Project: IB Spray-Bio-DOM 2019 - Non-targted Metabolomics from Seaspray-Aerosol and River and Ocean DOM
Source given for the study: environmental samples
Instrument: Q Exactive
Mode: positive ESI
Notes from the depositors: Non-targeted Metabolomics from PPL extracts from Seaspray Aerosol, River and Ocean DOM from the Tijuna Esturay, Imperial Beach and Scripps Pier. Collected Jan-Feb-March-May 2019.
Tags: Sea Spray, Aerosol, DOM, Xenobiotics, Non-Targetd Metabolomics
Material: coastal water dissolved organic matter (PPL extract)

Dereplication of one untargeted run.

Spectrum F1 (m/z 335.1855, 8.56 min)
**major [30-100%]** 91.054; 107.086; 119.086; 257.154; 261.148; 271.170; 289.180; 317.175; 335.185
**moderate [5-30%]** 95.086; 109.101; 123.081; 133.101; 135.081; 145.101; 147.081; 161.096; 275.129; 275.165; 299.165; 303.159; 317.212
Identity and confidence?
The ion is C19H27O5+.
Peaks: 91.054: C7H7+; 95.086: C7H11+; 107.086: C8H11+; 109.101: C8H13+; 119.086: C9H11+; 123.081: C8H11O+; 133.101: C10H13+; 135.081: C9H11O+; 145.101: C11H13+; 147.081: C10H11O+; 161.096: C11H13O+; 257.154: C17H21O2+; 261.148: C16H21O3+; 271.170: C18H23O2+; 275.129: C16H19O4+; 275.165: C17H23O3+; 289.180: C18H25O3+; 299.165: C19H23O3+; 303.159: C18H23O4+; 317.175: C19H25O4+; 335.185: C19H27O5+ (precursor)

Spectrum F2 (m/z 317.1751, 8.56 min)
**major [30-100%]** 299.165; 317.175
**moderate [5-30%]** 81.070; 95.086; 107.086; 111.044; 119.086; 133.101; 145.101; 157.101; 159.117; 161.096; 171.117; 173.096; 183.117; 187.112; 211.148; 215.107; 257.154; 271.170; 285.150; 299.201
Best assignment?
The ion is C19H25O4+.
Peaks: 81.070: C6H9+; 95.086: C7H11+; 107.086: C8H11+; 111.044: C6H7O2+; 119.086: C9H11+; 133.101: C10H13+; 145.101: C11H13+; 157.101: C12H13+; 159.117: C12H15+; 161.096: C11H13O+; 171.117: C13H15+; 173.096: C12H13O+; 183.117: C14H15+; 187.112: C13H15O+; 211.148: C16H19+; 215.107: C14H15O2+; 257.154: C17H21O2+; 271.170: C18H23O2+; 285.150: C18H21O3+; 299.165: C19H23O3+; 317.175: C19H25O4+ (precursor)

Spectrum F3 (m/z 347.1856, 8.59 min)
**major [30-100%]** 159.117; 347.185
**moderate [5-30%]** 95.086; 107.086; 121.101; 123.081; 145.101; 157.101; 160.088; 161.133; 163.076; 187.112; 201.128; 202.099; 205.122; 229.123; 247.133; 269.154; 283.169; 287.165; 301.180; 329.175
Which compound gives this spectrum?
The ion is C20H27O5+.
Peaks: 95.086: C7H11+; 107.086: C8H11+; 121.101: C9H13+; 123.081: C8H11O+; 145.101: C11H13+; 157.101: C12H13+; 159.117: C12H15+; 160.088: C11H12O+•; 161.133: C12H17+; 163.076: C10H11O2+; 187.112: C13H15O+; 201.128: C14H17O+; 202.099: C13H14O2+•; 205.122: C13H17O2+; 229.123: C15H17O2+; 247.133: C15H19O3+; 269.154: C18H21O2+; 283.169: C19H23O2+; 287.165: C18H23O3+; 301.180: C19H25O3+; 329.175: C20H25O4+; 347.185: C20H27O5+ (precursor)

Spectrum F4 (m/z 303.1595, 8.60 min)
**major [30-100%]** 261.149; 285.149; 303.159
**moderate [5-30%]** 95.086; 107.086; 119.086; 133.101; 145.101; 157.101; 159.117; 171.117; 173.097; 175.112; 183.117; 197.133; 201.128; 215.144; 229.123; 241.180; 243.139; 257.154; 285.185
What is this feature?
The ion is C18H23O4+.
Peaks: 95.086: C7H11+; 107.086: C8H11+; 119.086: C9H11+; 133.101: C10H13+; 145.101: C11H13+; 157.101: C12H13+; 159.117: C12H15+; 171.117: C13H15+; 173.097: C12H13O+; 175.112: C12H15O+; 183.117: C14H15+; 197.133: C15H17+; 201.128: C14H17O+; 215.144: C15H19O+; 229.123: C15H17O2+; 243.139: C16H19O2+; 257.154: C17H21O2+; 261.149: C16H21O3+; 285.149: C18H21O3+; 303.159: C18H23O4+ (precursor)

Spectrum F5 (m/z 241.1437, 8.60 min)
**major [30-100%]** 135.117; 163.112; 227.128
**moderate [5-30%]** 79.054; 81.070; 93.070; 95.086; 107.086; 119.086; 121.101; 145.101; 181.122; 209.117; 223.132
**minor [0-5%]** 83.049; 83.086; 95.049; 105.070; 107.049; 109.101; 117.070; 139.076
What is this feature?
Likely formula C13H20O4 ([M+H]+, ion C13H21O4+).
Peaks: 79.054: C6H7+; 81.070: C6H9+; 83.049: C5H7O+; 83.086: C6H11+; 93.070: C7H9+; 95.086: C7H11+; 105.070: C8H9+; 107.049: C7H7O+; 107.086: C8H11+; 119.086: C9H11+; 121.101: C9H13+; 135.117: C10H15+; 139.076: C8H11O2+; 145.101: C11H13+; 163.112: C11H15O+; 181.122: C11H17O2+; 209.117: C12H17O3+; 223.132: C13H19O3+; 227.128: C12H19O4+

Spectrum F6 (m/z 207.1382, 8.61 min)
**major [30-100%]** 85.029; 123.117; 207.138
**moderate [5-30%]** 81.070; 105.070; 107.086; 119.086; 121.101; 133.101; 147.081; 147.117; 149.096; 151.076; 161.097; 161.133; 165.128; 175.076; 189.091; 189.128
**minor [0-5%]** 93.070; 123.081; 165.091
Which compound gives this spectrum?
The ion is C13H19O2+.
Peaks: 81.070: C6H9+; 85.029: C4H5O2+; 93.070: C7H9+; 105.070: C8H9+; 107.086: C8H11+; 119.086: C9H11+; 121.101: C9H13+; 123.081: C8H11O+; 123.117: C9H15+; 133.101: C10H13+; 147.081: C10H11O+; 147.117: C11H15+; 149.096: C10H13O+; 151.076: C9H11O2+; 161.097: C11H13O+; 161.133: C12H17+; 165.091: C10H13O2+; 165.128: C11H17O+; 189.128: C13H17O+; 207.138: C13H19O2+ (precursor)

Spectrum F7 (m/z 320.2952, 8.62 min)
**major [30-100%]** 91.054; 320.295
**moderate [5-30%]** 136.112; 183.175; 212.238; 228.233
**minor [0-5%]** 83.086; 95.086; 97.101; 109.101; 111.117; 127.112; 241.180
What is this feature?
Likely formula C21H38NO ([M]+, ion C21H38NO+). Class: Benzene and substituted derivatives.
Peaks: 83.086: C6H11+; 91.054: C7H7+; 97.101: C7H13+; 111.117: C8H15+; 127.112: C8H15O+; 136.112: C9H14N+; 183.175: C12H23O+; 212.238: C14H30N+; 228.233: C14H30NO+; 320.295: C21H38NO+ (precursor)

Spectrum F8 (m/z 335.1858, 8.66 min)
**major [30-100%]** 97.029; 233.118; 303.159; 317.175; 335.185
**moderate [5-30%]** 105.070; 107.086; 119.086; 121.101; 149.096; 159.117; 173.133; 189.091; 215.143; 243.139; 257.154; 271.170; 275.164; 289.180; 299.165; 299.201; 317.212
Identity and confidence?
The ion is C19H27O5+.
Peaks: 97.029: C5H5O2+; 105.070: C8H9+; 107.086: C8H11+; 119.086: C9H11+; 121.101: C9H13+; 149.096: C10H13O+; 159.117: C12H15+; 173.133: C13H17+; 189.091: C12H13O2+; 215.143: C15H19O+; 233.118: C14H17O3+; 243.139: C16H19O2+; 257.154: C17H21O2+; 271.170: C18H23O2+; 275.164: C17H23O3+; 289.180: C18H25O3+; 299.165: C19H23O3+; 303.159: C18H23O4+; 317.175: C19H25O4+; 335.185: C19H27O5+ (precursor)
